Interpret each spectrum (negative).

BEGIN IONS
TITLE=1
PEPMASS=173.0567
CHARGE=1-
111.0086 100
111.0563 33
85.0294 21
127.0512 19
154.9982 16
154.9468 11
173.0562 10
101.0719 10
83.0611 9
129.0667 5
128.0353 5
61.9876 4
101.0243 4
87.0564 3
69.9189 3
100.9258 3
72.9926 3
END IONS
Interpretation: Ion formula C6H9N2O4-; adduct and structure open. (p = 0.99).
Fragment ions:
  173.0562 = precursor
  129.0667 = C5H9N2O2- (loss of CO2)
  128.0353 = C5H6NO3- (loss of CH3NO)
  127.0512 = C5H7N2O2- (loss of CH2O2)
  111.0563 = C5H7N2O- (loss of CH2O3)
  111.0086 = C5H3O3- (loss of CH6N2O)
  101.0719 = C4H9N2O- (loss of C2O3)
  85.0294 = C4H5O2- (loss of C2H4N2O2)
  83.0611 = C4H7N2- (loss of C2H2O4)

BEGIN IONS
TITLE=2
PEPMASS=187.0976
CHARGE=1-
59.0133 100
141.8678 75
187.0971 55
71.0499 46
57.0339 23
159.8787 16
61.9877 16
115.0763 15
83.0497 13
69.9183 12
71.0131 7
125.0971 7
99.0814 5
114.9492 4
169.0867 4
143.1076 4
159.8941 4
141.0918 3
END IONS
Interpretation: Ion formula C9H15O4-; adduct and structure open. (p = 1.00).
Fragment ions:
  187.0971 = precursor
  125.0971 = C8H13O- (loss of CH2O3)
  115.0763 = C6H11O2- (loss of C3H4O2)
  99.0814 = C6H11O- (loss of C3H4O3)
  83.0497 = C5H7O- (loss of C4H8O3)
  71.0499 = C4H7O- (loss of C5H8O3)
  71.0131 = C3H3O2- (loss of C6H12O2)
  59.0133 = C2H3O2- (loss of C7H12O2)
  57.0339 = C3H5O- (loss of C6H10O3)

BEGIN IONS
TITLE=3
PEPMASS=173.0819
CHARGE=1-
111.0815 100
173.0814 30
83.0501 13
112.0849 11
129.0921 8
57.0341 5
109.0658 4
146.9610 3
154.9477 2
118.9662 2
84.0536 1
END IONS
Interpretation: Suberic acid, C8H14O4, [M-H]-, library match (level 2). SMILES O=C(O)CCCCCCC(=O)O. (Lipids and lipid-like molecules > Fatty Acyls).
Fragment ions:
  173.0814 = precursor
  129.0921 = C7H13O2- (loss of CO2)
  111.0815 = C7H11O- (loss of CH2O3)
  109.0658 = C7H9O- (loss of CH2O2 + H2O)
  83.0501 = C5H7O- (loss of C3H6O3)
  57.0341 = C3H5O- (loss of C5H8O3)

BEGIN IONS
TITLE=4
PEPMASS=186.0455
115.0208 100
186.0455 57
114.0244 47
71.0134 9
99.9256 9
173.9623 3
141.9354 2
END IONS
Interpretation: No annotation.

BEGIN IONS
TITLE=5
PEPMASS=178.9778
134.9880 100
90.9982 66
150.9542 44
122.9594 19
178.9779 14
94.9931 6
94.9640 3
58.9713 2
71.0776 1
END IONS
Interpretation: Unassigned.

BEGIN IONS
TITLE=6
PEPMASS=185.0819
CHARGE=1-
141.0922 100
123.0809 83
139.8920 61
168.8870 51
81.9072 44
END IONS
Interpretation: Ion C9H13O4-, likely [M-H]- of C9H14O4; structure open. (p = 0.93).
Possible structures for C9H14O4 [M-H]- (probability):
  1,1-Cyclopentanediacetic acid, O=C(O)CC1(CC(=O)O)CCCC1, p=11%
  3-(Carboxymethyl)-2,2-dimethylcyclobutanecarboxylic acid, CC1(C)C(CC(=O)O)CC1C(=O)O, p=9%
  something else, p=80%
Fragment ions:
  141.0922 = C8H13O2- (loss of CO2)
  123.0809 = C8H11O- (loss of CH2O3)

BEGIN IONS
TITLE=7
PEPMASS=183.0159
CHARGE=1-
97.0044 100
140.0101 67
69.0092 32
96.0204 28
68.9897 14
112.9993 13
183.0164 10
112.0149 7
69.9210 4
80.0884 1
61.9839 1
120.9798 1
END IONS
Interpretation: Ion C5H3N4O4-, likely [M-H]- of C5H4N4O4; structure open. (p = 0.99).
Possible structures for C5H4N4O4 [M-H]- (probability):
  5-Hydroxyisourate, O=C1N=C(O)C2(O)NC(O)=NC2=N1, p=30%
  1,3,6,8-Tetraazaspiro[4.4]nonane-2,4,7,9-tetrone, O=C1NC(=O)C2(N1)NC(=O)NC2=O, p=16%
  1-hydroxy-7,9-dihydro-3H-purine-2,6,8-trione, O=c1[nH]c2[nH]c(=O)n(O)c(=O)c2[nH]1, p=9%
  O=C1NC(=O)C23NC(=O)NC2(N1)O3, p=7%
  8,8-dihydroxy-3H-purine-2,6-dione, O=c1[nH]c(=O)c2c([nH]1)=NC(O)(O)N=2, p=6%
  something else, p=32%
Fragment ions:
  183.0164 = precursor
  140.0101 = C4H2N3O3- (loss of HNCO)
  112.9993 = C3HN2O3- (loss of C2H2N2O)
  112.0149 = C3H2N3O2- (loss of C2HNO2)
  97.0044 = C3HN2O2- (loss of C2H2N2O2)
  96.0204 = C3H2N3O- (loss of C2HNO3)
  69.0092 = C2HN2O- (loss of C3H2N2O3)

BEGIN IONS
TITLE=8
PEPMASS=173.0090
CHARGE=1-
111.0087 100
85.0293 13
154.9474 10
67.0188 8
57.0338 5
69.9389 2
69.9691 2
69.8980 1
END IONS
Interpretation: Ion C6H5O6-, likely [M-H]- of C6H6O6; structure open. Class: Carboxylic acids and derivatives. (p = 0.96).
Possible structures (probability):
  Aconitic acid, O=C(O)C=C(CC(=O)O)C(=O)O as [M-H]-, p=30%
  Citric acid, O=C(O)CC(O)(CC(=O)O)C(=O)O as [M-H-H2O]-, p=6%
  4-hydroxy-2,6-dioxooxane-4-carboxylic acid, O=C1CC(O)(C(=O)O)CC(=O)O1 as [M-H]- (in silico), p=4%
  3,4-dihydroxyhexa-2,4-dienedioic acid, O=C(O)C=C(O)C(O)=CC(=O)O as [M-H]-, p=4%
  5-oxooxolane-2,3-dicarboxylic acid, O=C1CC(C(=O)O)C(C(=O)O)O1 as [M-H]-, p=4%
  something else, p=52%
Fragment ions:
  111.0087 = C5H3O3- (loss of CH2O3)
  85.0293 = C4H5O2- (loss of C2O4)
  67.0188 = C4H3O- (loss of C2H2O5)
  57.0338 = C3H5O- (loss of C3O5)

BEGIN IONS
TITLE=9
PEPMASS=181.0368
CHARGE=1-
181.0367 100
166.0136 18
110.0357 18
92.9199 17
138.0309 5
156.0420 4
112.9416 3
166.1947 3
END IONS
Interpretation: Ion C6H5N4O3-, likely [M-H]- of C6H6N4O3; structure open. Class: Imidazopyrimidines. (p = 0.98).
Possible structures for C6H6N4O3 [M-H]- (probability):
  7-Methyluric acid, Cn1c(=O)[nH]c2[nH]c(=O)[nH]c(=O)c21, p=26%
  9-Methyluric acid, Cn1c(=O)[nH]c2c(=O)[nH]c(=O)[nH]c21, p=14%
  5-methyl-3,7-dihydropurine-2,6,8-trione, CC12NC(=O)N=C1NC(=O)NC2=O, p=5%
  3-methyluric acid, Cn1c(=O)[nH]c(=O)c2[nH]c(=O)[nH]c21, p=4%
  something else, p=51%
Fragment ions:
  181.0367 = precursor
  138.0309 = C5H4N3O2- (loss of HNCO)
  110.0357 = C4H4N3O- (loss of C2HNO2)

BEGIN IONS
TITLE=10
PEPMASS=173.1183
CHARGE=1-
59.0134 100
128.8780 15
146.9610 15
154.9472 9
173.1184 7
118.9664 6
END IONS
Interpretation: Ion formula C9H17O3-; adduct and structure open. (p = 1.00).
Fragment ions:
  173.1184 = precursor
  59.0134 = C2H3O2- (loss of C7H14O)

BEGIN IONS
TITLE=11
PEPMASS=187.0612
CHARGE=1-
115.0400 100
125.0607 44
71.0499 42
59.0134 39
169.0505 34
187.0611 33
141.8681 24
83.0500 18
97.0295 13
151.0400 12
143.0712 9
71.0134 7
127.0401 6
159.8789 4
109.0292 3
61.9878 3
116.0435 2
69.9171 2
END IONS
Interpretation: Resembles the [M-H]- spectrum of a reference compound (CCOC(=O)CCC(=O)C(=O)OCC, m/z 201.0768); the precursor differs by -CH2. 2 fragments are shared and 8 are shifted. Likely C8H12O5, observed as [M-H]-. Treat the relationship as a lead only.
Fragment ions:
  187.0611 = precursor
  169.0505 = C8H9O4- (loss of H2O)
  151.0400 = C8H7O3- (loss of 2 H2O)
  143.0712 = C7H11O3- (loss of CO2)
  127.0401 = C6H7O3- (loss of C2H4O2)
  125.0607 = C7H9O2- (loss of CH2O3)
  115.0400 = C5H7O3- (loss of C3H4O2)
  97.0295 = C5H5O2- (loss of C3H6O3)
  83.0500 = C5H7O- (loss of C3H4O4)
  71.0499 = C4H7O- (loss of C4H4O4)
  71.0134 = C3H3O2- (loss of C5H8O3)
  59.0134 = C2H3O2- (loss of C6H8O3)

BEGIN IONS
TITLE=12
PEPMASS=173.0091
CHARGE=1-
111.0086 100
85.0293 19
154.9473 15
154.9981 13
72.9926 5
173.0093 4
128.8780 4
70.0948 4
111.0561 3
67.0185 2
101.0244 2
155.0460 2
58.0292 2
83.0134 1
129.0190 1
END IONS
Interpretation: Ion C6H5O6-, likely [M-H]- of C6H6O6; structure open. (p = 0.94).
Possible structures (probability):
  5-oxooxolane-2,3-dicarboxylic acid, O=C1CC(C(=O)O)C(C(=O)O)O1 as [M-H]-, p=25%
  Citric acid, O=C(O)CC(O)(CC(=O)O)C(=O)O as [M-H-H2O]-, p=12%
  O=C1OC2C(O)C(=O)OC2C1O as [M-H]-, p=6%
  7,8-dihydroxy-2,5-dioxabicyclo[2.2.2]octane-3,6-dione, O=C1OC2C(=O)OC1C(O)C2O as [M-H]-, p=6%
  3-(carboxymethyl)-4-oxooxetane-2-carboxylic acid, O=C(O)CC1C(=O)OC1C(=O)O as [M-H]-, p=5%
  something else, p=46%
Fragment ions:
  173.0093 = precursor
  111.0086 = C5H3O3- (loss of CH2O3)
  85.0293 = C4H5O2- (loss of C2O4)
  72.9926 = C2HO3- (loss of C4H4O3)

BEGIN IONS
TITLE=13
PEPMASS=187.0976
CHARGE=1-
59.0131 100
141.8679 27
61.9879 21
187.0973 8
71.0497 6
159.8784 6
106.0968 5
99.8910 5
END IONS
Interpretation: Ion formula C9H15O4-; adduct and structure open. (p = 1.00).
Fragment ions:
  187.0973 = precursor
  71.0497 = C4H7O- (loss of C5H8O3)
  59.0131 = C2H3O2- (loss of C7H12O2)

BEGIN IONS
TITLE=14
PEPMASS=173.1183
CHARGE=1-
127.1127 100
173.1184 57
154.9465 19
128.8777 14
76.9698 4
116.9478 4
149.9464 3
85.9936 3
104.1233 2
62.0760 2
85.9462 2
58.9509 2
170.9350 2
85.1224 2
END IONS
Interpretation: Ion formula C9H17O3-; adduct and structure open. (p = 0.96).
Fragment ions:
  173.1184 = precursor
  127.1127 = C8H15O- (loss of CH2O2)

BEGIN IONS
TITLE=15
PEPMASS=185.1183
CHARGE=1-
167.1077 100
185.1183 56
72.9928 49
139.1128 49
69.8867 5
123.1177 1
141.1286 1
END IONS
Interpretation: Ion formula C10H17O3-; adduct and structure open. (p = 1.00).
Fragment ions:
  185.1183 = precursor
  167.1077 = C10H15O2- (loss of H2O)
  139.1128 = C9H15O- (loss of CH2O2)
  72.9928 = C2HO3- (loss of C8H16)

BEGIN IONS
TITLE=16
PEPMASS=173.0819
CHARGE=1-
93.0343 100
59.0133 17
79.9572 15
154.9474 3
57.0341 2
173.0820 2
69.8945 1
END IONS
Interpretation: Ion formula C8H13O4-; adduct and structure open. (p = 1.00).
Fragment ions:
  173.0820 = precursor
  93.0343 = C6H5O- (loss of C2H8O3)
  59.0133 = C2H3O2- (loss of C6H10O2)

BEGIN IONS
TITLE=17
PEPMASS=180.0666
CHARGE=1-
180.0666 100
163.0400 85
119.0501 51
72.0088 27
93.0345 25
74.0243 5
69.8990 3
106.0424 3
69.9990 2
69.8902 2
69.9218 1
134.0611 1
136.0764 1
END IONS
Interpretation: Putatively Tyrosine (C9H11NO3, [M-H]-): NC(Cc1ccc(O)cc1)C(=O)O.
Fragment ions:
  180.0666 = precursor
  163.0400 = C9H7O3- (loss of NH3)
  136.0764 = C8H10NO- (loss of CO2)
  134.0611 = C8H8NO- (loss of CH2O2)
  119.0501 = C8H7O- (loss of CH3NO2)
  93.0345 = C6H5O- (loss of C3H5NO2)
  74.0243 = C2H4NO2- glycinate
  72.0088 = C2H2NO2- (loss of C7H8O)

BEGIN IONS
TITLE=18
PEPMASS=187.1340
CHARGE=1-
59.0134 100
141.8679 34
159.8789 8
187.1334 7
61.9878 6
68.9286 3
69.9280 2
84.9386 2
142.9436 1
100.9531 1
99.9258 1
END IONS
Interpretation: Ion formula C10H19O3-; adduct and structure open. (p = 0.92).
Fragment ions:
  187.1334 = precursor
  59.0134 = C2H3O2- (loss of C8H16O)

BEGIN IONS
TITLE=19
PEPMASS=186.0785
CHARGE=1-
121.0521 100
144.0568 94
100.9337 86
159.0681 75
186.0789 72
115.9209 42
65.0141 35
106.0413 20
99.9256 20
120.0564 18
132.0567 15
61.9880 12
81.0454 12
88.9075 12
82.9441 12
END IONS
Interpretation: Ion formula C9H8N5-; adduct and structure open. (p = 1.00).
Fragment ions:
  186.0789 = precursor
  159.0681 = C8H7N4- (loss of HCN)
  144.0568 = C8H6N3- (loss of CH2N2)
  132.0567 = C7H6N3- (loss of C2H2N2)
  121.0521 = C5H5N4- (loss of C4H3N)
  120.0564 = C6H6N3- (loss of C3H2N2)
  106.0413 = C5H4N3- (loss of C4H4N2)
  81.0454 = C4H5N2- (loss of C5H3N3)
  65.0141 = C3HN2- (loss of C6H7N3)

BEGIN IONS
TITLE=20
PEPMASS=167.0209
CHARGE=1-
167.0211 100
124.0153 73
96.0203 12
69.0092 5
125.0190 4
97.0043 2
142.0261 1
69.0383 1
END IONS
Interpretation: C5H4N4O3, seen as [M-H]-. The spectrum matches Uric acid, O=c1[nH]c(=O)c2[nH]c(=O)[nH]c2[nH]1 (MSI level 2).
Fragment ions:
  167.0211 = precursor
  124.0153 = C4H2N3O2- (loss of HNCO)
  97.0043 = C3HN2O2- (loss of C2H2N2O)
  96.0203 = C3H2N3O- (loss of C2HNO2)
  69.0092 = C2HN2O- (loss of C3H2N2O2)

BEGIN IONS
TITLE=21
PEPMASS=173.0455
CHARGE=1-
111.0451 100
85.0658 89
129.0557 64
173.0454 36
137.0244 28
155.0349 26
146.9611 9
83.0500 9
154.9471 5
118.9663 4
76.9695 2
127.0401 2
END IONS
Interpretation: Ion C7H9O5-, likely [M-H]- of C7H10O5; structure open. (p = 0.99).
Possible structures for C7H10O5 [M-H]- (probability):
  4-oxoheptanedioic acid, O=C(O)CCC(=O)CCC(=O)O, p=34%
  2-Oxoheptanedioic acid, O=C(O)CCCCC(=O)C(=O)O, p=9%
  O=CC(CCC(=O)O)CC(=O)O (in silico), p=7%
  2-(3-oxopropyl)butanedioic acid, O=CCCC(CC(=O)O)C(=O)O, p=3%
  something else, p=47%
Fragment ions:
  173.0454 = precursor
  155.0349 = C7H7O4- (loss of H2O)
  137.0244 = C7H5O3- (loss of 2 H2O)
  129.0557 = C6H9O3- (loss of CO2)
  111.0451 = C6H7O2- (loss of CH2O3)
  85.0658 = C5H9O- (loss of C2O4)
  83.0500 = C5H7O- (loss of C2H2O4)

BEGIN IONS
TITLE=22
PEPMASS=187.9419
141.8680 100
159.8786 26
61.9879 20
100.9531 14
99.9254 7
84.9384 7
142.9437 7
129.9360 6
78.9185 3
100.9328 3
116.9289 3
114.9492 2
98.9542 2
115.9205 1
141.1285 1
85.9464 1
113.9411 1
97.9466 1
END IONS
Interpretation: Unknown.

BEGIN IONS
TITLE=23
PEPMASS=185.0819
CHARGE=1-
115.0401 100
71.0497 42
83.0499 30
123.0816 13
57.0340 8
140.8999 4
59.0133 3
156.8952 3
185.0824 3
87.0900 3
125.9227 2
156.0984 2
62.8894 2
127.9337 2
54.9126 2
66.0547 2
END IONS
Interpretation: Ion C9H13O4-, likely [M-H]- of C9H14O4; structure open. Class: Keto acids and derivatives. (p = 0.98).
Possible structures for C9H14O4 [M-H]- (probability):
  CC(=O)CCC(CC(C)=O)C(=O)O (in silico), p=5%
  3-acetyl-6-oxoheptanoic acid, CC(=O)CCC(CC(=O)O)C(C)=O, p=4%
  4,8-dioxononanoic acid, CC(=O)CCCC(=O)CCC(=O)O (in silico), p=4%
  something else, p=87%
Fragment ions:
  185.0824 = precursor
  123.0816 = C8H11O- (loss of CH2O3)
  115.0401 = C5H7O3- (loss of C4H6O)
  83.0499 = C5H7O- (loss of C4H6O3)
  71.0497 = C4H7O- (loss of C5H6O3)
  57.0340 = C3H5O- (loss of C6H8O3)

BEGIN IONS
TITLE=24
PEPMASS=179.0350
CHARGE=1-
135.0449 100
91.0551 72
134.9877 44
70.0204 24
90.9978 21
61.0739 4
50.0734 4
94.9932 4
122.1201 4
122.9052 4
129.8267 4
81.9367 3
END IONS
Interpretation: Ion C9H7O4-, likely [M-H]- of C9H8O4; structure open. (p = 0.96).
Possible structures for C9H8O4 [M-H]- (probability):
  4-(carboxymethyl)benzoic acid, O=C(O)Cc1ccc(C(=O)O)cc1, p=5%
  Homophthalic acid, O=C(O)Cc1ccccc1C(=O)O, p=5%
  something else, p=90%
Fragment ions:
  135.0449 = C8H7O2- (loss of CO2)
  91.0551 = C7H7- (loss of C2O4)

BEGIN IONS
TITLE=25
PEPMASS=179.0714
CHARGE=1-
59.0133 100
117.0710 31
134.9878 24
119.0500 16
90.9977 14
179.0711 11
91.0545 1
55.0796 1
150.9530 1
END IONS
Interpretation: Ion formula C10H11O3-; adduct and structure open. (p = 1.00).
Fragment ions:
  179.0711 = precursor
  119.0500 = C8H7O- (loss of C2H4O2)
  117.0710 = C9H9- (loss of CH2O3)
  59.0133 = C2H3O2- (loss of C8H8O)

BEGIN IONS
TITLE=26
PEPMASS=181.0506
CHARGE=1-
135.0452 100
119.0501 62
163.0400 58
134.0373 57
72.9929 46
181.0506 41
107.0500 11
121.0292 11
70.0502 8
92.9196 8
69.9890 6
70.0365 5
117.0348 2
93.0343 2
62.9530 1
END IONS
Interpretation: Putatively Hydroxyphenyllactic acid (C9H10O4, [M-H]-): O=C(O)C(O)Cc1ccc(O)cc1 Ambiguous: 4-Hydroxyphenyllactic acid (CC(O)(C(=O)O)c1ccc(O)cc1) fits too.
Fragment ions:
  181.0506 = precursor
  163.0400 = C9H7O3- (loss of H2O)
  135.0452 = C8H7O2- (loss of CH2O2)
  134.0373 = C8H6O2-•
  119.0501 = C8H7O- (loss of CH2O3)
  117.0348 = C8H5O- (loss of CH2O2 + H2O)
  107.0500 = C7H7O- (loss of C2H2O3)
  93.0343 = C6H5O- (loss of C3H4O3)
  72.9929 = C2HO3- (loss of C7H8O)

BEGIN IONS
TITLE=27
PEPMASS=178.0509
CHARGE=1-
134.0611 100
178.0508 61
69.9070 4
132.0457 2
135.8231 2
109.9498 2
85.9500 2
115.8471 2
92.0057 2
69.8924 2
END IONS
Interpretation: Ion C9H8NO3-, likely [M-H]- of C9H9NO3; structure open. (p = 1.00).
Possible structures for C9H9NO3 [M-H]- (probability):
  Hippuric acid, O=C(O)CNC(=O)c1ccccc1, p=30%
  O=C(O)c1cc2c(nc1O)CCC2, p=8%
  4-Acetamidobenzoic acid, CC(=O)Nc1ccc(C(=O)O)cc1, p=3%
  something else, p=59%
Fragment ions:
  178.0508 = precursor
  134.0611 = C8H8NO- (loss of CO2)

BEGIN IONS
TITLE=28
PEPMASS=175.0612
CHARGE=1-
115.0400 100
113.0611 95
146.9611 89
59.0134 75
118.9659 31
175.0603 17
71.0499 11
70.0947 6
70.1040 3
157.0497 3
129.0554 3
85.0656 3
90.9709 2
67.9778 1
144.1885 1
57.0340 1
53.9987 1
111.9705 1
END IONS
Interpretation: Ion formula C7H11O5-; adduct and structure open. (p = 1.00).
Fragment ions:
  175.0603 = precursor
  115.0400 = C5H7O3- (loss of C2H4O2)
  113.0611 = C6H9O2- (loss of CH2O3)
  71.0499 = C4H7O- (loss of C3H4O4)
  59.0134 = C2H3O2- (loss of C5H8O3)

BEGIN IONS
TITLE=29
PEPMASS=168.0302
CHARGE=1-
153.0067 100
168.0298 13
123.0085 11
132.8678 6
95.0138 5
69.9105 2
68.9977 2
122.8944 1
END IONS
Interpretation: Ion C7H6NO4-, likely [M-H]- of C7H7NO4; structure open. (p = 1.00).
Possible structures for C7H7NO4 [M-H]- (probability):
  2-Methoxy-4-nitrophenol, COc1cc([N+](=O)[O-])ccc1O, p=13%
  2-Methoxy-5-nitrophenol, COc1ccc([N+](=O)[O-])cc1O, p=12%
  4-methoxy-2-nitrophenol, COc1ccc(O)c([N+](=O)[O-])c1, p=3%
  something else, p=72%
Fragment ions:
  168.0298 = precursor
  95.0138 = C5H3O2- (loss of C2H3NO2)
